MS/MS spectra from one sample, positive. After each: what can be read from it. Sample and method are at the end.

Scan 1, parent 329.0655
200.0462 100 C12H8O3+•
214.0621 86 C13H10O3+•
215.0695 79 C13H11O3+
141.0689 51 C11H9+
243.0653 46 C14H11O4+
199.0395 45 C12H7O3+
242.0564 44 C14H10O4+•
185.0587 36 C12H9O2+
227.0694 24 C14H11O3+
240.0401 21
157.0644 21 C11H9O+
241.0493 21 C14H9O4+
125.0238 19 C6H5O3+
225.0544 19 C14H9O3+
184.0528 18
144.0562 17 C10H8O+•
169.0836 16
139.0536 16 C11H7+
283.0584 16 C16H11O5+
223.0386 15
241.0909 15
115.0534 15 C9H7+
239.0312 15
157.0289 15
169.0639 15 C12H9O+
226.0233 15
129.0699 15 C10H9+
181.0649 15 C13H9O+
Assignment: C17H13O7+; most likely C17H12O7 as [M+H]+. No structure assigned. Eluted at 7.3 min.
Ranked candidates for C17H12O7 [M+H]+: aflatoxin G1, COc1cc2c(c3oc(=O)c4c(c13)CCOC4=O)C1C=COC1O2, p=0.24; Aflatoxin M1, COc1cc2c(c3oc(=O)c4c(c13)CCC4=O)C1(O)C=COC1O2, p=0.06; something else, p=0.70

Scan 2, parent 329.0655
200.0464 100 C12H8O3+•
215.0704 75 C13H11O3+
243.0656 67 C14H11O4+
214.0621 66 C13H10O3+•
199.0392 27 C12H7O3+
255.0650 19 C15H11O4+
197.0598 18 C13H9O2+
227.0697 16 C14H11O3+
213.0547 15 C13H9O3+
267.0284 14
268.0365 14 C15H8O5+•
225.0545 13 C14H9O3+
228.0422 12 C13H8O4+•
295.0225 12
205.0855 12
283.0598 12 C16H11O5+
184.0514 11 C12H8O2+•
141.0697 11 C11H9+
128.0619 11 C10H8+•
241.0500 10 C14H9O4+
185.0596 9 C12H9O2+
242.0560 9
169.0647 9 C12H9O+
240.0416 9
171.0802 8
115.0539 8 C9H7+
239.0339 8
212.0473 7
Assignment: C17H13O7+; most likely C17H12O7 as [M+H]+. No structure assigned. Likely class: Coumarins and derivatives. Eluted at 7.3 min.
Ranked candidates for C17H12O7 [M+H]+: aflatoxin G1, COc1cc2c(c3oc(=O)c4c(c13)CCOC4=O)C1C=COC1O2, p=0.24; Aflatoxin M1, COc1cc2c(c3oc(=O)c4c(c13)CCC4=O)C1(O)C=COC1O2, p=0.06; something else, p=0.70

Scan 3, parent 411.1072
381.0607 100 C20H13O8+
411.1071 83 precursor
369.0966 70 C20H17O7+
353.0651 61 C19H13O7+
339.0491 49 C18H11O7+
327.0857 45 C18H15O6+
337.0706 44 C19H13O6+
379.0819 36 C21H15O7+
281.0812 29 C17H13O4+
312.1000 18 C18H16O5+•
309.0751 16 C18H13O5+
283.0964 15 C17H15O4+
207.0656 15 C11H11O4+
323.0912 14 C19H15O5+
245.0801 14 C14H13O4+
295.0604 14 C17H11O5+
283.0594 13 C16H11O5+
311.0549 13 C17H11O6+
268.0733 13 C16H12O4+•
325.1068 12 C19H17O5+
257.0793 12 C15H13O4+
311.0917 11 C18H15O5+
339.0835 11
297.0756 11 C17H13O5+
325.0698 11 C18H13O6+
68.9965 10 C3HO2+
235.0742 10 C16H11O2+
308.0685 10 C18H12O5+•
Assignment: C22H19O8+; most likely C22H18O8 as [M+H]+. No structure assigned. Eluted at 7.3 min.

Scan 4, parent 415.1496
353.1495 100 C20H21N2O4+
226.1223 42 C15H16NO+
397.1393 35 C21H21N2O6+
184.0760 30 C12H10NO+
269.1281 10 C16H17N2O2+
253.1332 8 C16H17N2O+
415.1503 6 precursor
297.1226 4
311.1372 4
Assignment: C21H23N2O7+; most likely C21H22N2O7 as [M+H]+. No structure assigned. Eluted at 7.4 min.
Ranked candidates for C21H22N2O7 [M+H]+: Speradine C, CN1C(=O)C23OC(=O)C45OC(C)(O)C(O)C(=O)N4C(C)(C)C(Cc4cccc1c42)C35, p=0.28; Penicamedine A, CC(=O)C1(O)C(=O)N2C(C)(C)C3Cc4cccc5c4C4(OC1(O)C2(O)C34)C(=O)N5C, p=0.17; something else, p=0.55

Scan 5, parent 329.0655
329.0658 100 precursor
311.0556 24 C17H11O6+
243.0651 11 C14H11O4+
283.0598 8 C16H11O5+
300.0633 3 C16H12O6+•
301.0715 3 C16H13O6+
270.0508 2
255.0660 2 C15H11O4+
215.0706 1 C13H11O3+
314.0396 1
214.0619 1
282.0501 1
205.0871 1
Assignment: C17H13O7+; most likely C17H12O7 as [M+H]+. No structure assigned. Eluted at 7.3 min.
Ranked candidates for C17H12O7 [M+H]+: aflatoxin G1, COc1cc2c(c3oc(=O)c4c(c13)CCOC4=O)C1C=COC1O2, p=0.22; Aflatoxin M1, COc1cc2c(c3oc(=O)c4c(c13)CCC4=O)C1(O)C=COC1O2, p=0.21; Aflatoxin Q1, COc1cc2c(c3oc(=O)c4c(c13)C(O)CC4=O)C1C=COC1O2, p=0.16; Aflatoxin B1 exo-8,9-epoxide, COc1cc2c(c3oc(=O)c4c(c13)CCC4=O)C1C(O2)OC2OC21, p=0.05; something else, p=0.36

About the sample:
Sample origin: Aspergillus section Flavi
MS platform: Agilent Quadrupole Time-of-Flight LC/MS
Medium: Czapek yeast agar (CYA)
Extract: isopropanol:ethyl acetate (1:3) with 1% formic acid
Time: 7 days
Material: agar culture plugs
Dataset: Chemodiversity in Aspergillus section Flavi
